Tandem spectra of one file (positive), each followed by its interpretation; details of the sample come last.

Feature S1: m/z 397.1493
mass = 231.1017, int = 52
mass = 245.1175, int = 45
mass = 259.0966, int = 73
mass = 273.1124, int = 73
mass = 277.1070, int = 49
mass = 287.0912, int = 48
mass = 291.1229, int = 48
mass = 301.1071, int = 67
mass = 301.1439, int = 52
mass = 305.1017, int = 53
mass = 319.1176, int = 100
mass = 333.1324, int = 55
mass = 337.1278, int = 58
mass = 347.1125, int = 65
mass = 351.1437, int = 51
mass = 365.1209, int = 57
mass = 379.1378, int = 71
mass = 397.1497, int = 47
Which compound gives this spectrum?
Likely formula C19H24O9 ([M+H]+, ion C19H25O9+). Confidence 0.96. tR 13.8 min.
Annotated peaks: m/z 231.1017 C14H15O3+; m/z 245.1175 C15H17O3+; m/z 259.0966 C15H15O4+; m/z 273.1124 C16H17O4+; m/z 277.1070 C15H17O5+; m/z 287.0912 C16H15O5+; m/z 291.1229 C16H19O5+; m/z 301.1071 C17H17O5+ (loss of C2H8O4); m/z 301.1439 C18H21O4+ (loss of CH4O5); m/z 305.1017 C16H17O6+ (loss of C3H8O3); m/z 319.1176 C17H19O6+ (loss of C2H6O3); m/z 337.1278 C17H21O7+ (loss of C2H4O2); m/z 347.1125 C18H19O7+ (loss of CH6O2); m/z 351.1437 C18H23O7+ (loss of CH2O2); m/z 397.1497 precursor

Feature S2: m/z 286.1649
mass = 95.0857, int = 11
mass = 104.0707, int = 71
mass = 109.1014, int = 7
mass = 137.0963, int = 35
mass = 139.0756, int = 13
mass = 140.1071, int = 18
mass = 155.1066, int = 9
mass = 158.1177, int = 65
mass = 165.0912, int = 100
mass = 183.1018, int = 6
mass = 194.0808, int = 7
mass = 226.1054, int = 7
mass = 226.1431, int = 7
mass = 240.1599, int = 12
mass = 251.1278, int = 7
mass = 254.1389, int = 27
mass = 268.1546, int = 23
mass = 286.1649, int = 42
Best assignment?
The ion is C14H24NO5+. Confidence 0.99. tR 13.6 min.
Annotated peaks: m/z 95.0857 C7H11+; m/z 104.0707 C4H10NO2+; m/z 109.1014 C8H13+; m/z 137.0963 C9H13O+; m/z 139.0756 C8H11O2+; m/z 140.1071 C8H14NO+; m/z 155.1066 C9H15O2+; m/z 158.1177 C8H16NO2+; m/z 165.0912 C10H13O2+; m/z 183.1018 C10H15O3+; m/z 226.1431 C12H20NO3+ (loss of C2H4O2); m/z 240.1599 C13H22NO3+ (loss of CH2O2); m/z 251.1278 C14H19O4+ (loss of H2O + NH3); m/z 254.1389 C13H20NO4+ (loss of CH4O); m/z 268.1546 C14H22NO4+ (loss of H2O); m/z 286.1649 precursor

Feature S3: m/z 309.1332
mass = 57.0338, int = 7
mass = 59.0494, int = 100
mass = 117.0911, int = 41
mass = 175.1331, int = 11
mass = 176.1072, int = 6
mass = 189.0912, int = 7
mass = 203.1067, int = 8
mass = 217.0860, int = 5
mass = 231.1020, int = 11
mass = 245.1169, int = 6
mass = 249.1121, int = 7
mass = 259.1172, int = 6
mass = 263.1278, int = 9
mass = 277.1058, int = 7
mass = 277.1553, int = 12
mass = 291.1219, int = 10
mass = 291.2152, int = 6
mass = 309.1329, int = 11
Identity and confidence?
The ion is C16H21O6+. Confidence 0.99. tR 13.5 min.
Annotated peaks: m/z 57.0338 C3H5O+; m/z 59.0494 C3H7O+; m/z 117.0911 C6H13O2+; m/z 189.0912 C12H13O2+; m/z 203.1067 C13H15O2+; m/z 217.0860 C13H13O3+ (loss of C3H8O3); m/z 231.1020 C14H15O3+ (loss of C2H6O3); m/z 245.1169 C15H17O3+ (loss of CH2O2 + H2O); m/z 249.1121 C14H17O4+ (loss of C2H4O2); m/z 259.1172 C12H19O6+ (loss of C4H2); m/z 263.1278 C15H19O4+ (loss of CH2O2); m/z 309.1329 precursor

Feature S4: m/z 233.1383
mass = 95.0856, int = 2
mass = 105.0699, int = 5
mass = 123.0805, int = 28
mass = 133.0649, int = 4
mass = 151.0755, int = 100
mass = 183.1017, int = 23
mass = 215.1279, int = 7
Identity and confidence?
Likely formula C11H20O5 ([M+H]+, ion C11H21O5+). Confidence 0.98. tR 13.6 min.
Annotated peaks: m/z 105.0699 C8H9+; m/z 123.0805 C8H11O+; m/z 151.0755 C9H11O2+ (loss of C2H10O3); m/z 183.1017 C10H15O3+ (loss of CH6O2); m/z 215.1279 C11H19O4+ (loss of H2O)

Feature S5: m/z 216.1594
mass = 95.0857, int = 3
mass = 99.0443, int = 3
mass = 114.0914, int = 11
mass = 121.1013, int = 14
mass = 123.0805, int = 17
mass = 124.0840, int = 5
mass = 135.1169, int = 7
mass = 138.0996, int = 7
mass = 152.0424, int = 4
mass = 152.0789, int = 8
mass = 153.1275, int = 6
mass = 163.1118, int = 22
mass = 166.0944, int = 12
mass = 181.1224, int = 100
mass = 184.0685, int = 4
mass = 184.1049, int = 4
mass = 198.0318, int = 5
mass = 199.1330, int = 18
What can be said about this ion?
Likely formula C11H18O3 ([M+NH4]+, ion C11H22NO3+). Confidence 0.91. tR 13.6 min.
Ranked candidates for C11H18O3 [M+NH4]+: 29% 5-(6-oxoheptyl)oxolan-2-one, CC(=O)CCCCCC1CCC(=O)O1; 12% undecane-2,5,10-trione, CC(=O)CCCCC(=O)CCC(C)=O; 4% CC(=O)CCCCC1OC(=O)CC1C (in silico); 55% none of these
Annotated peaks: m/z 121.1013 C9H13+ (loss of C2H9NO3); m/z 123.0805 C8H11O+ (loss of C3H11NO2); m/z 135.1169 C10H15+ (loss of CH7NO3); m/z 153.1275 C10H17O+ (loss of CH5NO2); m/z 163.1118 C11H15O+ (loss of 2 H2O + NH3); m/z 181.1224 C11H17O2+ (loss of H2O + NH3); m/z 199.1330 C11H19O3+ (loss of NH3)

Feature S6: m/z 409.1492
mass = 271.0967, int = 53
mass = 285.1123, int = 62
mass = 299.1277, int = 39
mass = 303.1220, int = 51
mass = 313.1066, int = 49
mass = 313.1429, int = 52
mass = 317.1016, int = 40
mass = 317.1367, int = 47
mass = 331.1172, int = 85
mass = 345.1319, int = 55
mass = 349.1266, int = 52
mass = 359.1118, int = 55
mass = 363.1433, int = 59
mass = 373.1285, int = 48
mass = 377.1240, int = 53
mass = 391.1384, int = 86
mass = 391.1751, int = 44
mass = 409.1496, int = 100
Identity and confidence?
Likely formula C20H24O9 ([M+H]+, ion C20H25O9+). Confidence 0.95. tR 13.5 min.
Annotated peaks: m/z 271.0967 C16H15O4+; m/z 285.1123 C17H17O4+; m/z 299.1277 C18H19O4+; m/z 303.1220 C17H19O5+; m/z 313.1066 C18H17O5+ (loss of C2H8O4); m/z 313.1429 C19H21O4+ (loss of CH4O5); m/z 317.1016 C17H17O6+ (loss of C3H8O3); m/z 331.1172 C18H19O6+ (loss of C2H6O3); m/z 359.1118 C19H19O7+ (loss of CH6O2); m/z 363.1433 C19H23O7+ (loss of CH2O2); m/z 373.1285 C20H21O7+ (loss of 2 H2O); m/z 377.1240 C19H21O8+ (loss of CH4O); m/z 391.1384 C20H23O8+ (loss of H2O); m/z 409.1496 precursor

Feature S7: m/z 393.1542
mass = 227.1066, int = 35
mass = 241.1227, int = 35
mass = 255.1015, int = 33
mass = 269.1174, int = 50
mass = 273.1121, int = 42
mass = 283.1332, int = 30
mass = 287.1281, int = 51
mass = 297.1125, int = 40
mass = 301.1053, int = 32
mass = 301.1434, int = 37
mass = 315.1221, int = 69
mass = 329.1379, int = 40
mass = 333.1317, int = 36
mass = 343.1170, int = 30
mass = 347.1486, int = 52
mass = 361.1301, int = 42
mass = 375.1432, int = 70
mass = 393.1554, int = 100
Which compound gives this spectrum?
Likely formula C20H24O8 ([M+H]+, ion C20H25O8+). Confidence 0.89. tR 13.8 min.
Annotated peaks: m/z 227.1066 C15H15O2+; m/z 241.1227 C16H17O2+; m/z 255.1015 C16H15O3+; m/z 269.1174 C17H17O3+; m/z 273.1121 C16H17O4+; m/z 283.1332 C18H19O3+; m/z 287.1281 C17H19O4+; m/z 297.1125 C18H17O4+ (loss of C2H8O4); m/z 301.1434 C18H21O4+ (loss of C2H4O4); m/z 315.1221 C18H19O5+ (loss of C2H6O3); m/z 329.1379 C19H21O5+ (loss of CH2O2 + H2O); m/z 343.1170 C19H19O6+ (loss of CH6O2); m/z 347.1486 C19H23O6+ (loss of CH2O2); m/z 375.1432 C20H23O7+ (loss of H2O); m/z 393.1554 precursor

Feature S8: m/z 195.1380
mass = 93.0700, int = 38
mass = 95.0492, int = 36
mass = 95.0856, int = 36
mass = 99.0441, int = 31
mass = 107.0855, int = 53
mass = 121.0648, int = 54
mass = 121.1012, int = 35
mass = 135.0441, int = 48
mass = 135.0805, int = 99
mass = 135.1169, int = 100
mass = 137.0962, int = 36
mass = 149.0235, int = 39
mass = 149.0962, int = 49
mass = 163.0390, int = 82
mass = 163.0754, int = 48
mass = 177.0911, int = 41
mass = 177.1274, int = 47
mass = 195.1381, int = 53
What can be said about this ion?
The ion is C12H19O2+. Confidence 1.00. tR 13.7 min.
Annotated peaks: m/z 93.0700 C7H9+; m/z 95.0492 C6H7O+; m/z 95.0856 C7H11+; m/z 99.0441 C5H7O2+ (loss of C7H12); m/z 107.0855 C8H11+ (loss of C4H8O2); m/z 121.0648 C8H9O+ (loss of C4H10O); m/z 121.1012 C9H13+ (loss of C3H6O2); m/z 135.0805 C9H11O+ (loss of C3H8O); m/z 135.1169 C10H15+ (loss of C2H4O2); m/z 137.0962 C9H13O+ (loss of C3H6O); m/z 149.0962 C10H13O+ (loss of C2H6O); m/z 177.1274 C12H17O+ (loss of H2O); m/z 195.1381 precursor

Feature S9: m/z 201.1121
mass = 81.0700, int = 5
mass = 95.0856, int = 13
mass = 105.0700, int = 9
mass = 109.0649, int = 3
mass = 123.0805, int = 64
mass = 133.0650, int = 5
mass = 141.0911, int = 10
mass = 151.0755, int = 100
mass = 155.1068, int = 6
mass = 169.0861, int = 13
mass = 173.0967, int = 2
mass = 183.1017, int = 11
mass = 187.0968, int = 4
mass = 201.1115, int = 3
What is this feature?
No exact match. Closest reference: Cantharidin, CC12C(=O)OC(=O)C1(C)C1CCC2O1 ([M+H]+ 197.0808), shifted by +4.0313 (+H4). Likely C10H16O4, observed as [M+H]+. The link is tentative. tR 13.9 min.
Annotated peaks: m/z 81.0700 C6H9+; m/z 95.0856 C7H11+; m/z 105.0700 C8H9+ (loss of C2H8O4); m/z 109.0649 C7H9O+ (loss of C3H8O3); m/z 123.0805 C8H11O+ (loss of C2H6O3); m/z 133.0650 C9H9O+ (loss of CH8O3); m/z 141.0911 C8H13O2+ (loss of C2H4O2); m/z 151.0755 C9H11O2+ (loss of CH6O2); m/z 155.1068 C9H15O2+ (loss of CH2O2); m/z 169.0861 C9H13O3+ (loss of CH4O); m/z 183.1017 C10H15O3+ (loss of H2O); m/z 201.1115 precursor

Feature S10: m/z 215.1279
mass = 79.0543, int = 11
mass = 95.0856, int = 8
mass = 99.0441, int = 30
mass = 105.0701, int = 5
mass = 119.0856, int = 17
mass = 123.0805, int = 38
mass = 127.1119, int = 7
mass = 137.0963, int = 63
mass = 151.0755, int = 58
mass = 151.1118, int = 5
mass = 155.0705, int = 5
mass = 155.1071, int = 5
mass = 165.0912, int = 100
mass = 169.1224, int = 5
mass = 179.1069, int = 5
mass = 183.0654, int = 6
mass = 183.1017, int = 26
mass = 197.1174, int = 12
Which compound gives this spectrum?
Likely formula C11H18O4 ([M+H]+, ion C11H19O4+). Confidence 0.94. tR 13.5 min.
Annotated peaks: m/z 79.0543 C6H7+; m/z 95.0856 C7H11+; m/z 99.0441 C5H7O2+; m/z 105.0701 C8H9+; m/z 119.0856 C9H11+ (loss of C2H8O4); m/z 123.0805 C8H11O+ (loss of C3H8O3); m/z 127.1119 C8H15O+ (loss of C3H4O3); m/z 137.0963 C9H13O+ (loss of C2H6O3); m/z 151.0755 C9H11O2+ (loss of C2H8O2); m/z 151.1118 C10H15O+ (loss of CH2O2 + H2O); m/z 155.0705 C8H11O3+ (loss of C3H8O); m/z 155.1071 C9H15O2+ (loss of C2H4O2); m/z 165.0912 C10H13O2+ (loss of CH6O2); m/z 169.1224 C10H17O2+ (loss of CH2O2); m/z 179.1069 C11H15O2+ (loss of 2 H2O); m/z 183.1017 C10H15O3+ (loss of CH4O); m/z 197.1174 C11H17O3+ (loss of H2O)

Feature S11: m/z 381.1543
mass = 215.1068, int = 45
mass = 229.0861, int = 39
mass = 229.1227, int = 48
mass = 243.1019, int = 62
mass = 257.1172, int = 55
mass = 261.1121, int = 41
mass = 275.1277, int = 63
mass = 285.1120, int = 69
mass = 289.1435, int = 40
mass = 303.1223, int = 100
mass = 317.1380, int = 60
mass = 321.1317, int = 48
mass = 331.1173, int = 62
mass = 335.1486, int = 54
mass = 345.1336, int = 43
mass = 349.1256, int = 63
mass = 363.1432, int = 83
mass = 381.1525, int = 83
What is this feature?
Likely formula C19H24O8 ([M+H]+, ion C19H25O8+). Confidence 0.91. tR 13.8 min.
Annotated peaks: m/z 215.1068 C14H15O2+; m/z 229.0861 C14H13O3+; m/z 229.1227 C15H17O2+; m/z 243.1019 C15H15O3+; m/z 257.1172 C16H17O3+; m/z 261.1121 C15H17O4+; m/z 275.1277 C16H19O4+; m/z 285.1120 C17H17O4+ (loss of C2H8O4); m/z 289.1435 C17H21O4+ (loss of C2H4O4); m/z 303.1223 C17H19O5+ (loss of C2H6O3); m/z 317.1380 C18H21O5+ (loss of CH2O2 + H2O); m/z 331.1173 C18H19O6+ (loss of CH6O2); m/z 335.1486 C18H23O6+ (loss of CH2O2); m/z 345.1336 C19H21O6+ (loss of 2 H2O); m/z 363.1432 C19H23O7+ (loss of H2O); m/z 381.1525 precursor

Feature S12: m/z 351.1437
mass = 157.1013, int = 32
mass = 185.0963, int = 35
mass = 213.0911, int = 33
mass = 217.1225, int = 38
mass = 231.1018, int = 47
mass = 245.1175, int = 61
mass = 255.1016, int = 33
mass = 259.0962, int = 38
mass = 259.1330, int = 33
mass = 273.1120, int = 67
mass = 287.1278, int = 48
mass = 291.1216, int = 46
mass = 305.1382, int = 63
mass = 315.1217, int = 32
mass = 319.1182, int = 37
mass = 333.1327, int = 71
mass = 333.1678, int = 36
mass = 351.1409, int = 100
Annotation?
No confident match or formula. tR 13.6 min.

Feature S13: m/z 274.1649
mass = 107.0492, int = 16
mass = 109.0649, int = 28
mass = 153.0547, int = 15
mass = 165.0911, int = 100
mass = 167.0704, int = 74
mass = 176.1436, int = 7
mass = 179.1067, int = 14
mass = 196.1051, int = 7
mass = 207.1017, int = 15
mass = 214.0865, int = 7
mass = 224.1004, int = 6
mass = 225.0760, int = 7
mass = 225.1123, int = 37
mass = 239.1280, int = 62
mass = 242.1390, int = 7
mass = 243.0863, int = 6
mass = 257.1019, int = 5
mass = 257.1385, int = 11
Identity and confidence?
Likely formula C13H20O5 ([M+NH4]+, ion C13H24NO5+). Confidence 0.98. tR 13.8 min.
Annotated peaks: m/z 107.0492 C7H7O+; m/z 109.0649 C7H9O+; m/z 165.0911 C10H13O2+; m/z 176.1436 C12H18N+ (loss of CH6O5); m/z 179.1067 C11H15O2+ (loss of C2H9NO3); m/z 207.1017 C12H15O3+ (loss of CH9NO2); m/z 225.1123 C12H17O4+ (loss of CH7NO); m/z 239.1280 C13H19O4+ (loss of H2O + NH3); m/z 242.1390 C12H20NO4+ (loss of CH4O); m/z 257.1385 C13H21O5+ (loss of NH3)

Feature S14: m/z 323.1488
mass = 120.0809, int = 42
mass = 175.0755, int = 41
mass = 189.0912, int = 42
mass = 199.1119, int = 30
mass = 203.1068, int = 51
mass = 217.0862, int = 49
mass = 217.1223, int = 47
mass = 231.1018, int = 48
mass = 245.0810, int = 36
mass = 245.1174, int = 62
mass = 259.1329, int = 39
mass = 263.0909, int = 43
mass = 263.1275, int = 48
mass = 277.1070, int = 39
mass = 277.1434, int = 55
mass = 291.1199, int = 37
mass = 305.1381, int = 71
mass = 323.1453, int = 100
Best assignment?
No confident match or formula. tR 13.8 min.

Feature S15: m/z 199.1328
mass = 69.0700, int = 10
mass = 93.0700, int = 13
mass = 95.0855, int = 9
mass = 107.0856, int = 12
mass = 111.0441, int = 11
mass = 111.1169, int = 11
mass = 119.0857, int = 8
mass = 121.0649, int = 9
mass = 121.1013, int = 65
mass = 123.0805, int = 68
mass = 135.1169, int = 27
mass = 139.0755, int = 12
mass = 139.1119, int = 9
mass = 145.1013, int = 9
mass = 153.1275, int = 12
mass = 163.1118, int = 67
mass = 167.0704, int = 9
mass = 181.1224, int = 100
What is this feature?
The ion is C11H19O3+. Confidence 1.00. tR 13.6 min.
Annotated peaks: m/z 69.0700 C5H9+; m/z 93.0700 C7H9+; m/z 95.0855 C7H11+; m/z 107.0856 C8H11+ (loss of C3H8O3); m/z 111.0441 C6H7O2+ (loss of C5H12O); m/z 111.1169 C8H15+ (loss of C3H4O3); m/z 119.0857 C9H11+ (loss of C2H8O3); m/z 121.0649 C8H9O+ (loss of C3H10O2); m/z 121.1013 C9H13+ (loss of C2H6O3); m/z 123.0805 C8H11O+ (loss of C3H8O2); m/z 135.1169 C10H15+ (loss of CH2O2 + H2O); m/z 139.0755 C8H11O2+ (loss of C3H8O); m/z 139.1119 C9H15O+ (loss of C2H4O2); m/z 145.1013 C11H13+ (loss of 3 H2O); m/z 153.1275 C10H17O+ (loss of CH2O2); m/z 163.1118 C11H15O+ (loss of 2 H2O); m/z 181.1224 C11H17O2+ (loss of H2O)

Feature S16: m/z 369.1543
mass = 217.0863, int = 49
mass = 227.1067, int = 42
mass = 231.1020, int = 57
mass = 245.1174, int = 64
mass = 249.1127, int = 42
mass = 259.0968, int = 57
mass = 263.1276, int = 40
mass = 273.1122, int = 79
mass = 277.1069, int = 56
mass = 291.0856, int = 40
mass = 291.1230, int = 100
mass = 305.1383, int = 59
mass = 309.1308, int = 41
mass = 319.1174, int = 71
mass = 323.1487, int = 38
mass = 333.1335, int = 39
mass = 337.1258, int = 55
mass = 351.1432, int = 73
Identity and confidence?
Likely formula C18H24O8 ([M+H]+, ion C18H25O8+). Confidence 0.90. tR 13.7 min.
Annotated peaks: m/z 217.0863 C13H13O3+; m/z 227.1067 C15H15O2+; m/z 231.1020 C14H15O3+; m/z 245.1174 C15H17O3+; m/z 249.1127 C14H17O4+; m/z 259.0968 C15H15O4+; m/z 263.1276 C15H19O4+; m/z 273.1122 C16H17O4+ (loss of C2H8O4); m/z 277.1069 C15H17O5+ (loss of C3H8O3); m/z 291.0856 C15H15O6+ (loss of C3H10O2); m/z 291.1230 C16H19O5+ (loss of C2H6O3); m/z 305.1383 C17H21O5+ (loss of CH2O2 + H2O); m/z 319.1174 C17H19O6+ (loss of CH6O2); m/z 323.1487 C17H23O6+ (loss of CH2O2); m/z 333.1335 C18H21O6+ (loss of 2 H2O); m/z 351.1432 C18H23O7+ (loss of H2O)

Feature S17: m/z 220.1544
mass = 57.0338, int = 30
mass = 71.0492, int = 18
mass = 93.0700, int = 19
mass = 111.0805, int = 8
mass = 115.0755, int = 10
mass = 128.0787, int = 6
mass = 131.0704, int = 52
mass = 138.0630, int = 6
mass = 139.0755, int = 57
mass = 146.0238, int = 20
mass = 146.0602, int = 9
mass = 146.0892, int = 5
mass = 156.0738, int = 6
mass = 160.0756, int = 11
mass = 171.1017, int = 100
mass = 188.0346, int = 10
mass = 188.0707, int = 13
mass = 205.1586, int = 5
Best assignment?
Likely formula C10H18O4 ([M+NH4]+, ion C10H22NO4+). Confidence 0.99. tR 13.6 min.
Annotated peaks: m/z 57.0338 C3H5O+; m/z 71.0492 C4H7O+; m/z 93.0700 C7H9+; m/z 111.0805 C7H11O+; m/z 115.0755 C6H11O2+; m/z 131.0704 C6H11O3+ (loss of C4H11NO); m/z 139.0755 C8H11O2+ (loss of C2H11NO2); m/z 171.1017 C9H15O3+ (loss of CH7NO)

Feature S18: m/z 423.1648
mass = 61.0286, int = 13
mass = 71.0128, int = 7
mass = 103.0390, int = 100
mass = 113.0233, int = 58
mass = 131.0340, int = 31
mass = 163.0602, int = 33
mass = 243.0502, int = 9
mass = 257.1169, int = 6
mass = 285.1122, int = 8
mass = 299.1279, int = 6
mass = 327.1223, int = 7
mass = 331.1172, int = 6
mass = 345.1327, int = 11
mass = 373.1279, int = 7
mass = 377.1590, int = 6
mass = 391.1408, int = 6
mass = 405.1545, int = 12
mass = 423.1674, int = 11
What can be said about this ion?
Likely formula C21H26O9 ([M+H]+, ion C21H27O9+). Confidence 0.93. tR 13.8 min.
Annotated peaks: m/z 61.0286 C2H5O2+; m/z 71.0128 C3H3O2+; m/z 103.0390 C4H7O3+; m/z 113.0233 C5H5O3+; m/z 131.0340 C5H7O4+; m/z 163.0602 C6H11O5+; m/z 243.0502 C10H11O7+; m/z 257.1169 C16H17O3+; m/z 285.1122 C17H17O4+; m/z 299.1279 C18H19O4+; m/z 327.1223 C19H19O5+ (loss of C2H8O4); m/z 331.1172 C18H19O6+ (loss of C3H8O3); m/z 345.1327 C19H21O6+ (loss of C2H6O3); m/z 373.1279 C20H21O7+ (loss of CH6O2); m/z 377.1590 C20H25O7+ (loss of CH2O2); m/z 405.1545 C21H25O8+ (loss of H2O); m/z 423.1674 precursor

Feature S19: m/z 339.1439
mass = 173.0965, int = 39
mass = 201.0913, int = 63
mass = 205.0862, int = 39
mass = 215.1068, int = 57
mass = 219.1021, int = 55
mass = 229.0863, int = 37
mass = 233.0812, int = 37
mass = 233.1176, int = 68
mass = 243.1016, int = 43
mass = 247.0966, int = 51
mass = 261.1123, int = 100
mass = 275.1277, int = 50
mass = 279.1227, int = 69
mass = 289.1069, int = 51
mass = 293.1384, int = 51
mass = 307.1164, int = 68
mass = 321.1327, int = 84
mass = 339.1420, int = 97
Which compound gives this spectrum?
Unknown. tR 13.7 min.

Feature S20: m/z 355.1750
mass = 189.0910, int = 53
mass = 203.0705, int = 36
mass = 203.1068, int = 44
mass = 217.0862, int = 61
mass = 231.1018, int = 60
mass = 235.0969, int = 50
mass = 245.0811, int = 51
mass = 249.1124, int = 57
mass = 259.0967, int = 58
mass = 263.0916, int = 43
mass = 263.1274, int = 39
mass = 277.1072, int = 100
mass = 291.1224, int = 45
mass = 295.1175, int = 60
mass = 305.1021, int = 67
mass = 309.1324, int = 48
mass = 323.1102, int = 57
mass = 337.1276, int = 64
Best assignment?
Likely formula C18H26O7 ([M+H]+, ion C18H27O7+). Confidence 0.90. tR 13.9 min.
Annotated peaks: m/z 189.0910 C12H13O2+; m/z 203.1068 C13H15O2+; m/z 235.0969 C13H15O4+; m/z 249.1124 C14H17O4+; m/z 259.0967 C15H15O4+ (loss of C3H12O3); m/z 263.1274 C15H19O4+ (loss of C3H8O3); m/z 277.1072 C15H17O5+ (loss of C3H10O2); m/z 291.1224 C16H19O5+ (loss of C2H8O2); m/z 295.1175 C15H19O6+ (loss of C3H8O)

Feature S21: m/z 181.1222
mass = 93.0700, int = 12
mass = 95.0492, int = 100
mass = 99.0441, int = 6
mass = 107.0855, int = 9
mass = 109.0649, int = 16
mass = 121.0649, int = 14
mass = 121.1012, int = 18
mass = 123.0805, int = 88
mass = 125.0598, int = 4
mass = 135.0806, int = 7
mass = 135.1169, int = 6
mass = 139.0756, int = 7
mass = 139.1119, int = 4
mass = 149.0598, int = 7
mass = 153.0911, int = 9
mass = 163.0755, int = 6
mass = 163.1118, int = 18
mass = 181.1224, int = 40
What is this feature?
The ion is C11H17O2+. Confidence 0.99. tR 13.8 min.
Annotated peaks: m/z 93.0700 C7H9+ (loss of C4H8O2); m/z 95.0492 C6H7O+ (loss of C5H10O); m/z 99.0441 C5H7O2+ (loss of C6H10); m/z 107.0855 C8H11+ (loss of C3H6O2); m/z 109.0649 C7H9O+ (loss of C4H8O); m/z 121.0649 C8H9O+ (loss of C3H8O); m/z 121.1012 C9H13+ (loss of C2H4O2); m/z 123.0805 C8H11O+ (loss of C3H6O); m/z 125.0598 C7H9O2+ (loss of C4H8); m/z 135.0806 C9H11O+ (loss of C2H6O); m/z 135.1169 C10H15+ (loss of CH2O2); m/z 139.0756 C8H11O2+ (loss of C3H6); m/z 153.0911 C9H13O2+ (loss of C2H4); m/z 163.1118 C11H15O+ (loss of H2O); m/z 181.1224 precursor

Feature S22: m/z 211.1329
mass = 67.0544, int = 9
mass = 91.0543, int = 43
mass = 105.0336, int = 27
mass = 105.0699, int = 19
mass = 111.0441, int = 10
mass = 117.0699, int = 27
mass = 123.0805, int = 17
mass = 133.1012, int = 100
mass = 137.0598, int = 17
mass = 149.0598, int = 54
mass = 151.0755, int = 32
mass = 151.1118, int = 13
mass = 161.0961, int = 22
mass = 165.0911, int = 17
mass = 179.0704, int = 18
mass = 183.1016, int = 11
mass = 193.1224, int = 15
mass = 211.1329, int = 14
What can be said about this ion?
The ion is C12H19O3+. Confidence 1.00. tR 13.9 min.
Annotated peaks: m/z 67.0544 C5H7+; m/z 91.0543 C7H7+; m/z 105.0336 C7H5O+; m/z 105.0699 C8H9+; m/z 111.0441 C6H7O2+; m/z 117.0699 C9H9+ (loss of C3H10O3); m/z 123.0805 C8H11O+ (loss of C4H8O2); m/z 133.1012 C10H13+ (loss of C2H6O3); m/z 137.0598 C8H9O2+ (loss of C4H10O); m/z 149.0598 C9H9O2+ (loss of C3H10O); m/z 151.0755 C9H11O2+ (loss of C3H8O); m/z 151.1118 C10H15O+ (loss of C2H4O2); m/z 161.0961 C11H13O+ (loss of CH6O2); m/z 165.0911 C10H13O2+ (loss of C2H6O); m/z 183.1016 C10H15O3+ (loss of C2H4); m/z 193.1224 C12H17O2+ (loss of H2O); m/z 211.1329 precursor

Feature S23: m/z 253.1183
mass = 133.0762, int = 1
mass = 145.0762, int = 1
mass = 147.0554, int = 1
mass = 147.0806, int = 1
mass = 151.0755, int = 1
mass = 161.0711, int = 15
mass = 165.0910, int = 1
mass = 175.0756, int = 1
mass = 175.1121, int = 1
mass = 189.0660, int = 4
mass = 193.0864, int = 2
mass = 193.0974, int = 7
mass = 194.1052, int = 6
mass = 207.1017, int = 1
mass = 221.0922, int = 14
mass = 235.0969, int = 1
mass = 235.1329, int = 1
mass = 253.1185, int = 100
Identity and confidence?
The ion is C12H17N2O4+. Confidence 1.00. tR 13.6 min.
Annotated peaks: m/z 133.0762 C8H9N2+; m/z 147.0554 C8H7N2O+; m/z 161.0711 C9H9N2O+ (loss of C3H8O3); m/z 175.0756 C11H11O2+ (loss of CH6N2O2); m/z 189.0660 C10H9N2O2+ (loss of C2H8O2); m/z 193.0864 C11H13O3+ (loss of CH4N2O); m/z 193.0974 C10H13N2O2+ (loss of C2H4O2); m/z 194.1052 C10H14N2O2+•; m/z 221.0922 C11H13N2O3+ (loss of CH4O); m/z 253.1185 precursor

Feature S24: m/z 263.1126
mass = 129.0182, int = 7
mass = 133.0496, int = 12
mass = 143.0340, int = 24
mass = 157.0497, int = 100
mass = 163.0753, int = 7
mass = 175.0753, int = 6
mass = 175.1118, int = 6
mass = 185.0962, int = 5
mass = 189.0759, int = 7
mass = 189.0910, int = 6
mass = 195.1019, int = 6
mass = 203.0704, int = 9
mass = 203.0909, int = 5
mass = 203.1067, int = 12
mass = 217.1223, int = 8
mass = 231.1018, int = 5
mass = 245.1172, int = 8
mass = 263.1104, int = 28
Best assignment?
Likely formula C11H18O7 ([M+H]+, ion C11H19O7+). Class: Carboxylic acids and derivatives. Confidence 0.99. tR 13.8 min.
Annotated peaks: m/z 129.0182 C5H5O4+; m/z 133.0496 C5H9O4+; m/z 143.0340 C6H7O4+; m/z 157.0497 C7H9O4+; m/z 163.0753 C10H11O2+; m/z 189.0759 C8H13O5+ (loss of C3H6O2); m/z 203.0909 C9H15O5+ (loss of C2H4O2); m/z 263.1104 precursor

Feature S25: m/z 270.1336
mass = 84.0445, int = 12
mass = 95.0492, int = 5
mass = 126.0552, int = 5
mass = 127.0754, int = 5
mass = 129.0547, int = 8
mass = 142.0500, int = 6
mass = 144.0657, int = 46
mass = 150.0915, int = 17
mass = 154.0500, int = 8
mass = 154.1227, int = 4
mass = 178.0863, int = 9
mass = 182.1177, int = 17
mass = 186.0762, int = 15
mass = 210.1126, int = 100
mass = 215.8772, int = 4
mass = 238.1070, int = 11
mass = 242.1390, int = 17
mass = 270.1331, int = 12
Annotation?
The ion is C13H20NO5+. Class: Carboxylic acids and derivatives. Confidence 0.99. tR 13.8 min.
Annotated peaks: m/z 84.0445 C4H6NO+; m/z 95.0492 C6H7O+; m/z 126.0552 C6H8NO2+; m/z 127.0754 C7H11O2+; m/z 129.0547 C6H9O3+; m/z 142.0500 C6H8NO3+; m/z 144.0657 C6H10NO3+; m/z 150.0915 C9H12NO+; m/z 154.0500 C7H8NO3+; m/z 154.1227 C9H16NO+; m/z 178.0863 C10H12NO2+ (loss of C3H8O3); m/z 182.1177 C10H16NO2+ (loss of C3H4O3); m/z 186.0762 C8H12NO4+ (loss of C5H8O); m/z 210.1126 C11H16NO3+ (loss of C2H4O2); m/z 238.1070 C12H16NO4+ (loss of CH4O); m/z 242.1390 C12H20NO4+ (loss of CO); m/z 270.1331 precursor

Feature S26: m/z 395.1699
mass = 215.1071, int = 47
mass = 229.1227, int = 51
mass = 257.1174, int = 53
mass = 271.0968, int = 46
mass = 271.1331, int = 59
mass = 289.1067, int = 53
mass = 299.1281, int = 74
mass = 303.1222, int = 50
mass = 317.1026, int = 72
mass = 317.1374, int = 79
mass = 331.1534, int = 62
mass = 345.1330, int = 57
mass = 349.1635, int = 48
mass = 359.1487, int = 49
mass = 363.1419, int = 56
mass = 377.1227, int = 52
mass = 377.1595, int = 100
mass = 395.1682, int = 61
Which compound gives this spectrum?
Likely formula C20H26O8 ([M+H]+, ion C20H27O8+). Confidence 0.97. tR 13.8 min.
Annotated peaks: m/z 215.1071 C14H15O2+; m/z 229.1227 C15H17O2+; m/z 257.1174 C16H17O3+; m/z 271.1331 C17H19O3+; m/z 289.1067 C16H17O5+; m/z 299.1281 C18H19O4+ (loss of C2H8O4); m/z 303.1222 C17H19O5+ (loss of C3H8O3); m/z 317.1026 C17H17O6+ (loss of C3H10O2); m/z 331.1534 C19H23O5+ (loss of CH2O2 + H2O); m/z 345.1330 C19H21O6+ (loss of CH6O2); m/z 359.1487 C20H23O6+ (loss of 2 H2O); m/z 377.1595 C20H25O7+ (loss of H2O); m/z 395.1682 precursor

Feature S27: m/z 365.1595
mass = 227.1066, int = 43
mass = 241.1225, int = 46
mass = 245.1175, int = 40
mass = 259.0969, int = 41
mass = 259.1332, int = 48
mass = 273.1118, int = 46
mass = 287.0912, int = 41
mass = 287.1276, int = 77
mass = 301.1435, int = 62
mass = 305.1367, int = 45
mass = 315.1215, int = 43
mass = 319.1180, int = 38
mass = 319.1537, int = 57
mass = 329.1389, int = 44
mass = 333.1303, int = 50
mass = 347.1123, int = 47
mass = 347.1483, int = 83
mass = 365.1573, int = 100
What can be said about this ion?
Not annotated. tR 13.9 min.

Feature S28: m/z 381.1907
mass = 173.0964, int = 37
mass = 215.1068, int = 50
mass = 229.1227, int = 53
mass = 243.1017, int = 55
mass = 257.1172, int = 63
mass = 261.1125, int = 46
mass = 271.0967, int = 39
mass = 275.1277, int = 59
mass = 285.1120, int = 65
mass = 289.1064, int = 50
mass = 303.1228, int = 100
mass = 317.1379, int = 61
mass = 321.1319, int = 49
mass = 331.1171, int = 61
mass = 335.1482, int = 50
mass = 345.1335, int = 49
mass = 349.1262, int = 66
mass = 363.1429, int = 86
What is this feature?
Likely formula C20H28O7 ([M+H]+, ion C20H29O7+). Confidence 0.94. tR 13.9 min.
Annotated peaks: m/z 173.0964 C12H13O+; m/z 215.1068 C14H15O2+; m/z 229.1227 C15H17O2+; m/z 261.1125 C15H17O4+; m/z 275.1277 C16H19O4+; m/z 285.1120 C17H17O4+ (loss of C3H12O3); m/z 303.1228 C17H19O5+ (loss of C3H10O2); m/z 317.1379 C18H21O5+ (loss of C2H8O2); m/z 335.1482 C18H23O6+ (loss of C2H6O)

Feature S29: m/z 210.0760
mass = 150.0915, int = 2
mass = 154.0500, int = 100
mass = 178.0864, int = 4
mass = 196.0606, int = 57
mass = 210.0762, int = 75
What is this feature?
The ion is C10H12NO4+. Confidence 1.00. tR 13.6 min.
Annotated peaks: m/z 154.0500 C7H8NO3+ (loss of C3H4O); m/z 196.0606 C9H10NO4+ (loss of CH2); m/z 210.0762 precursor

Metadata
Listed for the study as a whole: Synechococcus, environmental samples
Acquired on: Q Exactive HF
Preparation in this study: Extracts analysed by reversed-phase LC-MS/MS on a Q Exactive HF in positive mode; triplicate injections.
Method: positive mode LC-MS/MS, Q Exactive HF
Project: DOM Interlab-LCMS 2021 - Lab24
Keywords: InterLab Study, DOM
